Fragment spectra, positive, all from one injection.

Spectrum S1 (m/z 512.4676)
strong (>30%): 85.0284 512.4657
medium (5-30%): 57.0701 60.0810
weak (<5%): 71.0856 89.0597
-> Level 3: CAR 24:0 | C31H61NO4 | [M+H]+. tR 8.3 min.
Assigned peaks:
- 512.4657: C31H62NO4+ precursor
- 85.0284: C4H5O2+
- 60.0810: C3H10N+
- 57.0701: C4H9+

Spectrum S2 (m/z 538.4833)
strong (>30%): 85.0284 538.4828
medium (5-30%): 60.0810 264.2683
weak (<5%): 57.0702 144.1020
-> Composition C33H64NO4+; not identified further. Class: Fatty Acyls. tR 8.3 min.
Assigned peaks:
- 538.4828: C33H64NO4+ precursor
- 264.2683: C18H34N+
- 85.0284: C4H5O2+
- 60.0810: C3H10N+

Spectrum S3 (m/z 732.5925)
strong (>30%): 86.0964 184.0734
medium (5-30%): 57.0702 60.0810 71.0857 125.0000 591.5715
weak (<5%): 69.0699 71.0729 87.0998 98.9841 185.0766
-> Precursor ion composition C41H83NO7P+; no structure assigned. tR 8.3 min.
Assigned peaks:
- 591.5715: C39H75O3+ (C2H8NO4P lost)
- 184.0734: C5H15NO4P+
- 125.0000: C2H6O4P+
- 98.9841: H4O4P+
- 86.0964: C5H12N+
- 71.0857: C5H11+
- 69.0699: C5H9+
- 60.0810: C3H10N+
- 57.0702: C4H9+

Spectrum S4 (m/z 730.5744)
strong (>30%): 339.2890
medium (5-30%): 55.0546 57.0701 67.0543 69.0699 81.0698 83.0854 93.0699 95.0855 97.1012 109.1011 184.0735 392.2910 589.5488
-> Composition C41H81NO7P+; not identified further. Class: Glycerophospholipids. tR 8.3 min.
Assigned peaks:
- 392.2910: C20H43NO4P+
- 339.2890: C21H39O3+
- 184.0735: C5H15NO4P+
- 109.1011: C8H13+
- 97.1012: C7H13+
- 95.0855: C7H11+
- 93.0699: C7H9+
- 83.0854: C6H11+
- 81.0698: C6H9+
- 69.0699: C5H9+
- 67.0543: C5H7+
- 57.0701: C4H9+
- 55.0546: C4H7+

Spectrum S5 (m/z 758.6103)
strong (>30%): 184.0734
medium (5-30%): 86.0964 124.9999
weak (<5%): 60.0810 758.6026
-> Unknown. tR 8.3 min.

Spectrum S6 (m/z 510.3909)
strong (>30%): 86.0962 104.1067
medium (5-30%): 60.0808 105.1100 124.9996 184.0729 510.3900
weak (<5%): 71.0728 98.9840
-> C26H56NO6P, seen as [M+H]+: LPC O-18:0. (ether lysophosphatidylcholine). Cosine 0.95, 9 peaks. tR 8.4 min.
Assigned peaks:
- 510.3900: C26H57NO6P+ precursor
- 184.0729: C5H15NO4P+
- 124.9996: C2H6O4P+
- 104.1067: C5H14NO+
- 86.0962: C5H12N+
- 60.0808: C3H10N+

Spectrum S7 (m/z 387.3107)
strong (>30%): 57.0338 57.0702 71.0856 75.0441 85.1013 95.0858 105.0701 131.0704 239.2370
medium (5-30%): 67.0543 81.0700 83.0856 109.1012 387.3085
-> Level 4: C22H42O5 | [M+H]+. tR 8.5 min.
Assigned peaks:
- 387.3085: C22H43O5+ precursor
- 239.2370: C16H31O+ (C6H12O4 lost)
- 131.0704: C6H11O3+
- 109.1012: C8H13+
- 105.0701: C8H9+
- 95.0858: C7H11+
- 85.1013: C6H13+
- 83.0856: C6H11+
- 81.0700: C6H9+
- 75.0441: C3H7O2+
- 71.0856: C5H11+
- 67.0543: C5H7+
- 57.0702: C4H9+
- 57.0338: C3H5O+

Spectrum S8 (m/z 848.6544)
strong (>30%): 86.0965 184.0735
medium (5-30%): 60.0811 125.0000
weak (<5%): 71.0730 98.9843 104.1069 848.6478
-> Level 3: PC O-42:6 | C50H90NO7P | [M+H]+. tR 8.6 min.
Assigned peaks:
- 848.6478: C50H91NO7P+ precursor
- 184.0735: C5H15NO4P+
- 125.0000: C2H6O4P+
- 98.9843: H4O4P+
- 86.0965: C5H12N+
- 60.0811: C3H10N+

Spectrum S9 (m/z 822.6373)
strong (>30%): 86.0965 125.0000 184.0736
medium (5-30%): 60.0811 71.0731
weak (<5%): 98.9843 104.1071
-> ether phosphatidylcholine; PC O-40:5; C48H88NO7P; [M+H]+. tR 8.7 min.
Assigned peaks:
- 184.0736: C5H15NO4P+
- 125.0000: C2H6O4P+
- 104.1071: C5H14NO+
- 98.9843: H4O4P+
- 86.0965: C5H12N+
- 60.0811: C3H10N+

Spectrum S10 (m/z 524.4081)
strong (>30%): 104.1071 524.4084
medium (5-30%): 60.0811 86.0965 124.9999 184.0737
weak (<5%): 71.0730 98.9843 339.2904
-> Ion C27H59NO6P+, likely [M+H]+ of C27H58NO6P; structure open. Class: Glycerophospholipids. tR 8.7 min.
Assigned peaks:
- 524.4084: C27H59NO6P+ precursor
- 184.0737: C5H15NO4P+
- 124.9999: C2H6O4P+
- 104.1071: C5H14NO+
- 86.0965: C5H12N+
- 60.0811: C3H10N+

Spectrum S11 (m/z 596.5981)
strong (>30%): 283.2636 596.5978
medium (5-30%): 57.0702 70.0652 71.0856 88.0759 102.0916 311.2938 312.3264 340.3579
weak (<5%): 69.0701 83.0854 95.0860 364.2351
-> Composition C38H78NO3+; not identified further. tR 8.9 min.
Assigned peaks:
- 596.5978: C38H78NO3+ precursor
- 340.3579: C22H46NO+
- 312.3264: C20H42NO+
- 311.2938: C20H39O2+
- 283.2636: C18H35O2+
- 95.0860: C7H11+
- 83.0854: C6H11+
- 71.0856: C5H11+
- 69.0701: C5H9+
- 57.0702: C4H9+

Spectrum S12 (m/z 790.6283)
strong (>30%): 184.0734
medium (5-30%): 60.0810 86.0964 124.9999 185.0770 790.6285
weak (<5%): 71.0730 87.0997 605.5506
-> Lipid: PC 36:0 (C44H88NO8P, [M+H]+). Sum composition; the individual chains are not resolved. tR 8.9 min.
Assigned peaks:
- 790.6285: C44H89NO8P+ precursor
- 605.5506: C39H73O4+ (C5H16NO4P lost)
- 184.0734: C5H15NO4P+
- 124.9999: C2H6O4P+
- 86.0964: C5H12N+
- 60.0810: C3H10N+

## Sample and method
Source: Homo sapiens
Acquired on: Q Exactive
Sample: treatment: before Trikafta; clinical group: cystic fibrosis
Data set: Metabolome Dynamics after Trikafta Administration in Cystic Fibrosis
